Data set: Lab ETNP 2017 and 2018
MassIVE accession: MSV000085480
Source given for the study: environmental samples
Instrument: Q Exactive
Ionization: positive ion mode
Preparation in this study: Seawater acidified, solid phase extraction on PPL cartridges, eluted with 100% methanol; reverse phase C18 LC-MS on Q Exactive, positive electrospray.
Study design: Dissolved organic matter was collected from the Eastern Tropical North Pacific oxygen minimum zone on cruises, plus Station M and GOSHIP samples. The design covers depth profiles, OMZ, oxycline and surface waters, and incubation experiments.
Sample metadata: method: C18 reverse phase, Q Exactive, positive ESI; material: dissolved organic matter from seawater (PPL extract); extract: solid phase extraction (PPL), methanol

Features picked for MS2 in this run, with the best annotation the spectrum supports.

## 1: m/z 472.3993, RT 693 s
pic 81.0701 / 63 "C6H9+"
pic 95.0855 / 100 "C7H11+"
pic 97.1011 / 43 "C7H13+"
pic 109.1012 / 74 "C8H13+"
pic 123.1168 / 52 "C9H15+"
pic 373.3103 / 71 "C25H41O2+"
pic 377.3414 / 45 "C25H45O2+"
pic 387.3247 / 55
pic 391.3202 / 46 "C25H43O3+"
pic 405.3355 / 67 "C26H45O3+"
Assignment: Composition C27H54NO5+; not identified further.

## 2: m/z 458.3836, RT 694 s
pic 81.0700 / 67 "C6H9+"
pic 95.0855 / 74 "C7H11+"
pic 109.1012 / 52 "C8H13+"
pic 121.1011 / 32 "C9H13+"
pic 123.1168 / 33 "C9H15+"
pic 139.0753 / 30 "C8H11O2+"
pic 331.2995 / 48 "C23H39O+"
pic 359.2945 / 100 "C24H39O2+"
pic 363.3257 / 46 "C24H43O2+"
pic 377.3049 / 95 "C24H41O3+"
Assignment: Ion C26H52NO5+, likely [M+NH4]+ of C26H48O5; structure open.

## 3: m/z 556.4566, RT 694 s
pic 81.0700 / 64 "C6H9+"
pic 83.0857 / 34 "C6H11+"
pic 95.0855 / 66 "C7H11+"
pic 109.1013 / 55 "C8H13+"
pic 121.1013 / 54 "C9H13+"
pic 123.1166 / 33 "C9H15+"
pic 135.1166 / 45 "C10H15+"
pic 429.3735 / 77 "C29H49O2+"
pic 457.3684 / 100 "C30H49O3+"
pic 475.3779 / 69 "C30H51O4+"
Assignment: Ion C32H62NO6+, likely [M+NH4]+ of C32H58O6; structure open.

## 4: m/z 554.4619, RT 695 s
pic 83.0858 / 5 "C6H11+"
pic 85.1013 / 17 "C6H13+"
pic 89.0598 / 100
pic 97.1014 / 7 "C7H13+"
pic 117.0913 / 4 "C6H13O2+"
pic 133.0860 / 55
pic 177.1124 / 17
pic 299.2955 / 5
pic 327.2025 / 10
pic 537.4372 / 10 "C29H61O8+"
Assignment: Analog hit: Polidocanol | CCCCCCCCCCCCOCCOCCOCCOCCOCCOCCOCCOCCOCCO | [M+NH4]+ | delta -46.0055 | -CH2O2. So [M+NH4]+ of C29H60O8. Treat the relationship as a lead only.

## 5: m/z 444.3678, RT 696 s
pic 81.0700 / 32 "C6H9+"
pic 95.0855 / 54 "C7H11+"
pic 97.1011 / 21 "C7H13+"
pic 109.1012 / 34 "C8H13+"
pic 121.1011 / 25 "C9H13+"
pic 135.1167 / 22 "C10H15+"
pic 335.2939 / 23 "C22H39O2+"
pic 345.2793 / 37 "C23H37O2+"
pic 363.2893 / 100 "C23H39O3+"
pic 381.3005 / 48 "C23H41O4+"
Assignment: Ion C25H50NO5+, likely [M+NH4]+ of C25H46O5; structure open.

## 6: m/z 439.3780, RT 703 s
pic 81.0700 / 55 "C6H9+"
pic 83.0856 / 29 "C6H11+"
pic 95.0855 / 65 "C7H11+"
pic 109.1012 / 40 "C8H13+"
pic 121.1012 / 43 "C9H13+"
pic 135.1168 / 40 "C10H15+"
pic 149.1326 / 28 "C11H17+"
pic 375.3262 / 100 "C25H43O2+"
pic 389.3421 / 32 "C26H45O2+"
pic 407.3519 / 32 "C26H47O3+"
Assignment: Ion C27H51O4+, likely [M+H]+ of C27H50O4; structure open. Class: Fatty Acyls.

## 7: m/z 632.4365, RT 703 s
pic 83.0856 / 21 "C6H11+"
pic 111.0441 / 31 "C6H7O2+"
pic 111.0805 / 28 "C7H11O+"
pic 129.0543 / 18 "C6H9O3+"
pic 143.0703 / 25 "C7H11O3+"
pic 161.0811 / 17 "C7H13O4+"
pic 189.1123 / 30 "C9H17O4+"
pic 387.2015 / 45 "C19H31O8+"
pic 427.3056 / 40 "C24H43O6+"
pic 455.3366 / 100 "C26H47O6+"
Assignment: Ion C33H62NO10+, likely [M+NH4]+ of C33H58O10; structure open. Class: Glycerolipids.

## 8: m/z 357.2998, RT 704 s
pic 81.0701 / 56 "C6H9+"
pic 83.0856 / 38 "C6H11+"
pic 95.0855 / 75 "C7H11+"
pic 109.1012 / 47 "C8H13+"
pic 121.1012 / 42 "C9H13+"
pic 135.1168 / 45 "C10H15+"
pic 247.2420 / 52 "C18H31+"
pic 265.2529 / 47 "C18H33O+"
pic 293.2473 / 33 "C19H33O2+"
pic 343.2844 / 100 "C20H39O4+"
Assignment: Ion C21H41O4+, likely [M+H]+ of C21H40O4; structure open.
Chance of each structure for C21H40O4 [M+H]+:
dimethyl nonadecanedioate, COC(=O)CCCCCCCCCCCCCCCCCC(=O)OC 0.19
something else 0.81
